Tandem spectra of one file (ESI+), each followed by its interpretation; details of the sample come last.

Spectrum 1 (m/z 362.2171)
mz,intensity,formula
80.9482,2,
155.0704,3,
167.1065,6,C10H15O2+ loss of C7H17NO5
169.0860,85,C9H13O3+ loss of C8H19NO4
179.1431,2,
197.0808,100,C10H13O4+ loss of C7H19NO3
225.1479,3,
253.1435,18,C14H21O4+ loss of C3H11NO3
327.1797,7,C17H27O6+ loss of H2O + NH3
-> Best ion formula, uncertain: C17H32NO7+. RT = 246 s

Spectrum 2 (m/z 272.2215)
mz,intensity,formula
81.0701,14,C6H9+ loss of C9H21NO3
93.0701,11,C7H9+ loss of C8H21NO3
95.0855,24,C7H11+ loss of C8H19NO3
99.0806,4,C6H11O+ loss of C9H19NO2
100.0760,10,
105.0700,9,C8H9+ loss of C7H21NO3
107.0854,13,C8H11+ loss of C7H19NO3
109.1013,20,C8H13+ loss of C7H17NO3
111.0803,4,
119.0851,4,
121.1013,24,C9H13+ loss of C6H17NO3
123.1169,12,C9H15+ loss of C6H15NO3
125.0964,3,
135.1166,5,C10H15+ loss of C5H15NO3
145.1012,10,C11H13+ loss of C4H17NO3
159.1168,9,C12H15+ loss of C3H15NO3
161.1324,22,C12H17+ loss of C3H13NO3
177.1267,3,
181.0855,4,
191.1790,21,C14H23+ loss of CH7NO3
201.1638,40,C15H21+ loss of H9NO3
209.1901,5,C14H25O+ loss of CH5NO2
219.1738,24,C15H23O+ loss of 2 H2O + NH3
237.1849,100,C15H25O2+ loss of H2O + NH3
254.2484,13,
255.1613,3,
255.1658,3,
255.1949,40,C15H27O3+ loss of NH3
-> Composition C15H30NO3+; not identified further. RT = 254 s

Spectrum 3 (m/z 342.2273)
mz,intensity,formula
99.0805,22,C6H11O+
107.0855,6,C8H11+
123.0803,3,
145.1010,7,C11H13+ loss of C7H19NO5
149.0961,19,C10H13O+ loss of C8H19NO4
151.1116,5,C10H15O+ loss of C8H17NO4
159.1167,7,C12H15+ loss of C6H17NO5
163.1119,23,C11H15O+ loss of C7H17NO4
165.0912,7,C10H13O2+ loss of C8H19NO3
167.1068,8,C10H15O2+ loss of C8H17NO3
173.0965,15,C12H13O+ loss of C6H19NO4
187.1122,3,
187.1480,25,C14H19+ loss of C4H13NO5
191.1066,15,
199.1328,5,C11H19O3+ loss of C7H13NO2
201.0904,15,
201.1635,9,C15H21+ loss of C3H11NO5
211.1486,7,C16H19+ loss of C2H13NO5
213.1122,8,C11H17O4+ loss of C7H15NO
215.1433,35,C15H19O+ loss of C3H13NO4
219.1018,3,
229.1587,100,C16H21O+ loss of C2H11NO4
247.1690,16,C16H23O2+ loss of C2H9NO3
257.1536,61,C17H21O2+ loss of CH11NO3
261.1859,13,C17H25O2+ loss of CH7NO3
289.1794,70,C18H25O3+ loss of 2 H2O + NH3
307.1899,16,C18H27O4+ loss of H2O + NH3
307.2248,4,
-> C18H32NO5+; most likely C18H28O5 as [M+NH4]+. No structure assigned. RT = 264 s.
Chance of each structure for C18H28O5 [M+NH4]+: CC=C(C)C1CC=C(C)C(O)CC(=O)CC(OC)C(C)C(=O)O1 (12%); something else (88%)

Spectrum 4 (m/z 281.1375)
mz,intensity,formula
81.0336,5,C5H5O+
83.0492,13,C5H7O+ loss of C10H14O4
85.0285,14,C4H5O2+ loss of C11H16O3
87.0441,2,
91.0389,5,C3H7O3+ loss of C12H14O2
91.0541,3,
99.0440,3,
105.0699,3,
107.0855,78,C8H11+ loss of C7H10O5
111.0440,10,C6H7O2+ loss of C9H14O3
119.0855,8,C9H11+ loss of C6H10O5
129.0545,8,C6H9O3+ loss of C9H12O2
135.0803,100,C9H11O+ loss of C6H10O4
147.0651,6,C6H11O4+ loss of C9H10O
-> Composition C15H21O5+; not identified further. RT = 267 s.
Chance of each structure for C15H22O6 [M+H-H2O]+: Cc1ccc(C2OC(CO)C(O)C(C(O)CO)O2)cc1C (9%); Cc1ccc(C2OCC(O)C(C(O)C(O)CO)O2)c(C)c1 (5%); something else (86%)

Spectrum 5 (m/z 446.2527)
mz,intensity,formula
91.0541,3,
107.0854,11,C8H11+
111.0440,3,
119.0854,100,C9H11+
129.0544,3,
135.0802,33,C9H11O+
147.0650,2,
281.1377,3,
415.2112,4,
-> C25H36NO6+; most likely C25H32O6 as [M+NH4]+. No structure assigned. RT = 268 s.
Chance of each structure for C25H32O6 [M+NH4]+: Cc1ccc(C2OC(C(O)CO)C3OC(c4ccc(C)c(C)c4)OC(C)C3O2)cc1C (13%); Cc1ccc(C2OC3COC(c4ccc(C(C)C)cc4)OC3C(C(O)CO)O2)cc1C (9%); Cc1ccc(C2OCC3OC(c4ccc(C(C)C)cc4)OC(C(O)CO)C3O2)cc1C (5%); something else (73%)

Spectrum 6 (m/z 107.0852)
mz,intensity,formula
79.0544,12,C6H7+ loss of C2H4
91.0542,77,C7H7+ loss of CH4
105.0699,39,
107.0855,100,C8H11+ precursor
-> Composition C8H11+; not identified further. RT = 268 s.
Chance of each structure for C8H12O [M+H-H2O]+: 2,5-dimethylcyclohexa-2,4-dien-1-ol, CC1=CC=C(C)C(O)C1 (7%); 1,5-dimethylcyclohexa-2,4-dien-1-ol, CC1=CC=CC(C)(O)C1 (6%); 1,4-dimethylcyclohexa-2,4-dien-1-ol, CC1=CCC(C)(O)C=C1 (5%); something else (82%)

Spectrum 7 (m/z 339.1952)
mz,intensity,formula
105.0701,4,
119.0855,13,C9H11+
133.0647,100,C9H9O+
143.0857,4,
145.1012,29,C11H13+ loss of C11H14O3
156.0933,16,C12H12+•
171.1167,42,C13H15+ loss of C9H12O3
189.1273,6,C13H17O+ loss of C9H10O2
-> Composition C22H27O3+; not identified further. Likely class: Benzene and substituted derivatives. RT = 278 s

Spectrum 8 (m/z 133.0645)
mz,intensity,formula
79.0544,14,C6H7+ loss of C3H2O
88.0218,1,
95.0491,2,
103.0542,6,C8H7+ loss of CH2O
105.0699,49,C8H9+ loss of CO
123.0804,27,
133.0649,100,C9H9O+ precursor
-> Composition C9H9O+; not identified further. Likely class: Benzene and substituted derivatives. RT = 285 s

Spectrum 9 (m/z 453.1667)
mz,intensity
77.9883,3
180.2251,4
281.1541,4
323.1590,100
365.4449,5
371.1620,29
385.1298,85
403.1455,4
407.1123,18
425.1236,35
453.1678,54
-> Unassigned. RT = 286 s

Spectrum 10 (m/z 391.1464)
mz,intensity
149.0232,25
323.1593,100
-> Not annotated. RT = 288 s

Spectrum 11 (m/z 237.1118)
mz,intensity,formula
83.0493,7,C5H7O+ loss of C8H10O3
97.0645,3,
107.0492,3,
109.0284,3,
111.0440,29,C6H7O2+ loss of C7H10O2
125.0597,9,C7H9O2+ loss of C6H8O2
135.0439,3,
145.1011,2,
149.0962,2,
153.0546,22,C8H9O3+ loss of C5H8O
163.0390,2,
163.1120,5,C11H15O+ loss of C2H2O3
177.0912,2,
181.0495,10,C9H9O4+ loss of C4H8
181.1222,12,C11H17O2+ loss of C2O2
191.1066,24,C12H15O2+ loss of CH2O2
195.1019,3,
209.1172,100,C12H17O3+ loss of CO
219.1017,4,C13H15O3+ loss of H2O
237.1120,13,C13H17O4+ precursor
-> Composition C13H17O4+; not identified further. RT = 292 s

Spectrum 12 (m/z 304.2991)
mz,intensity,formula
90.9766,4,
91.0543,55,C7H7+
113.0597,3,
212.2373,32,C14H30N+ loss of C7H8
304.2996,100,C21H38N+ precursor
-> Benzododecinium, CCCCCCCCCCCC[N+](C)(C)Cc1ccccc1 or a close isomer (C21H38N, [M]+). Likely class: Benzene and substituted derivatives. RT = 300 s.
Chance of each structure for C21H38N [M]+: Benzododecinium, CCCCCCCCCCCC[N+](C)(C)Cc1ccccc1 (97%); something else (3%)

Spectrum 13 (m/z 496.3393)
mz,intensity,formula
86.0965,22,C5H12N+
104.1070,72,C5H14NO+
124.9999,7,C2H6O4P+
184.0733,100,C5H15NO4P+
444.0193,2,
478.3289,8,C24H49NO6P+ loss of H2O
496.3393,22,C24H51NO7P+ precursor
-> LPC 16:0, C24H50NO7P, [M+H]+; lysophosphatidylcholine by its class-specific fragments. RT = 302 s

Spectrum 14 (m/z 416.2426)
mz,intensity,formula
119.0855,13,C9H11+
133.0647,100,C9H9O+
135.0803,2,
251.1276,11,C14H19O4+ loss of C10H15NO
-> Composition C24H34NO5+; not identified further. RT = 305 s

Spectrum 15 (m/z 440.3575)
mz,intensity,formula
85.1013,24,C6H13+
89.0597,100,C4H9O2+
90.9767,14,
117.0909,3,
133.0858,45,C6H13O3+
141.1634,2,
158.9646,2,
177.1121,11,C8H17O4+
229.2152,2,
283.1750,16,C12H27O7+ loss of C10H23N
372.1659,9,
423.3310,17,C22H47O7+ loss of NH3
-> C22H50NO7+; most likely C22H46O7 as [M+NH4]+. No structure assigned. RT = 307 s.
Chance of each structure for C22H46O7 [M+NH4]+: CCCCCCCCCCOCCOCCOCCOCCOCCOCCO (45%); CC(C)CCCCCCCOCCOCCOCCOCCOCCOCCO (6%); something else (49%)

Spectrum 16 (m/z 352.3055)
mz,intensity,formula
80.9480,10,
83.0855,2,
85.1013,23,C6H13+
89.0598,100,
90.9767,11,
107.0706,2,
130.0861,2,
133.0859,37,
151.0964,6,C6H15O4+
158.9643,2,
177.1120,9,
195.1227,29,C8H19O5+ loss of C10H23N
229.2162,2,
335.2788,38,C18H39O5+ loss of NH3
-> C18H42NO5+; most likely C18H38O5 as [M+NH4]+. No structure assigned. RT = 307 s.
Chance of each structure for C18H38O5 [M+NH4]+: 2-[2-[2-(2-decoxyethoxy)ethoxy]ethoxy]ethanol, CCCCCCCCCCOCCOCCOCCOCCO (37%); 2-[2-[2-[2-(8-methylnonoxy)ethoxy]ethoxy]ethoxy]ethanol, CC(C)CCCCCCCOCCOCCOCCOCCO (5%); something else (58%)

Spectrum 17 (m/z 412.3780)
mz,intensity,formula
81.0700,4,
84.0808,4,C5H10N+
85.0649,7,C5H9O+
102.0913,22,C5H12NO+
123.1168,4,C9H15+
255.2316,73,C16H31O2+ loss of C9H19NO
272.2580,14,C16H34NO2+ loss of C9H16O
312.2891,91,C19H38NO2+ loss of C6H12O
356.3157,2,
412.3781,100,C25H50NO3+ precursor
-> C25H50NO3+; most likely C25H49NO3 as [M+H]+. No structure assigned. Likely class: Fatty Acyls. RT = 309 s.
Chance of each structure for C25H49NO3 [M+H]+: CCCCCCCCCCCCCC(=O)OCCN1C(C)(C)CC(O)CC1(C)C (in silico) (18%); something else (82%)

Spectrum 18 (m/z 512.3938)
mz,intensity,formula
81.0700,13,C6H9+
84.0809,6,C5H10N+
95.0855,3,
102.0913,26,C5H12NO+
123.1168,28,C9H15+
255.2316,64,C16H31O2+
272.2578,2,
312.2892,100,C19H38NO2+
338.3051,5,C21H40NO2+ loss of C8H14O4
512.3943,50,C29H54NO6+ precursor
-> Best ion formula, uncertain: C29H54NO6+. RT = 317 s

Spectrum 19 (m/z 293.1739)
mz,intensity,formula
101.0233,2,
107.0854,3,C8H11+ loss of C9H14O4
111.0440,7,C6H7O2+ loss of C11H18O2
121.1013,2,
125.0597,2,
127.0753,2,
137.0961,2,
145.1013,2,
149.0961,3,
149.1323,3,C11H17+ loss of C6H8O4
153.0546,9,C8H9O3+ loss of C9H16O
153.0911,2,
159.0804,3,C11H11O+ loss of C6H14O3
163.0388,3,C9H7O3+ loss of C8H18O
163.1115,3,C11H15O+ loss of C6H10O3
173.0961,3,C12H13O+ loss of C5H12O3
177.0910,3,C11H13O2+ loss of C6H12O2
181.0495,20,C9H9O4+ loss of C8H16
181.1223,2,
191.1065,11,C12H15O2+ loss of C5H10O2
195.1016,4,C11H15O3+ loss of C6H10O
209.1172,27,C12H17O3+ loss of C5H8O
219.1017,7,C13H15O3+ loss of C4H10O
221.0807,2,
237.1121,65,C13H17O4+ loss of C4H8
247.1694,2,
251.1277,9,C14H19O4+ loss of C3H6
293.1743,100,C17H25O4+ precursor
-> Composition C17H25O4+; not identified further. RT = 317 s

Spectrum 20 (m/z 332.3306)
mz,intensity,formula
91.0542,5,C7H7+
119.0855,100,C9H11+
212.2372,14,C14H30N+ loss of C9H12
214.2527,3,
332.3310,43,C23H42N+ precursor
-> Composition C23H42N+; not identified further. Likely class: Benzene and substituted derivatives. RT = 326 s

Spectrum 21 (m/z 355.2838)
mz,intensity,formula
79.0545,6,C6H7+
81.0700,54,C6H9+
82.9451,5,
83.0857,21,C6H11+
85.1012,4,C6H13+
90.9767,13,
93.0702,5,C7H9+
95.0854,43,C7H11+
97.1012,24,C7H13+
105.0701,4,C8H9+
107.0852,18,C8H11+
109.1012,29,C8H13+
111.1167,10,C8H15+
119.0856,11,C9H11+
121.1011,6,C9H13+
123.1166,35,C9H15+
133.1014,12,C10H13+
135.1166,5,C10H15+
137.1327,11,C10H17+
141.1275,32,C9H17O+
147.1164,5,C11H15+
163.1487,4,C12H19+ loss of C9H20O4
245.2272,19,C18H29+ loss of C3H10O4
253.2522,13,C17H33O+ loss of C4H6O3
263.2372,13,C18H31O+ loss of C3H8O3
281.2479,9,C18H33O2+ loss of C3H6O2
299.2591,17,C18H35O3+ loss of C3H4O
355.2835,100,C21H39O4+ precursor
-> Composition C21H39O4+; not identified further. RT = 326 s

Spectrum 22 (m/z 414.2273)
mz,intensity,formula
83.0493,45,C5H7O+
85.0285,4,
95.0492,31,C6H7O+
107.0856,12,C8H11+
111.0441,8,C6H7O2+
113.0597,14,C6H9O2+
119.0855,100,C9H11+
129.0545,10,C6H9O3+
133.0648,85,C9H9O+
133.1011,6,C10H13+
135.0804,21,C9H11O+
145.1011,3,
157.1008,9,C12H13+
159.1167,6,C12H15+
171.1168,9,C13H15+
173.0961,51,C12H13O+
187.1116,14,C13H15O+
199.1116,12,C14H15O+
217.1225,26,C14H17O2+ loss of C10H15NO3
263.1276,61,C15H19O4+ loss of C9H13NO
-> Composition C24H32NO5+; not identified further. RT = 328 s

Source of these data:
Sample origin: Homo sapiens
MS platform: Q Exactive
Preparation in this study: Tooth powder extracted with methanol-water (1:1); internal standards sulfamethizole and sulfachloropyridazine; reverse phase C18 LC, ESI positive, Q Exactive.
Run details: material: tooth powder; method: C18 reverse phase, ESI positive, Q Exactive; clinical group: no disease reported; extract: methanol-water (1:1)
Data set: phase2 1000 teeth
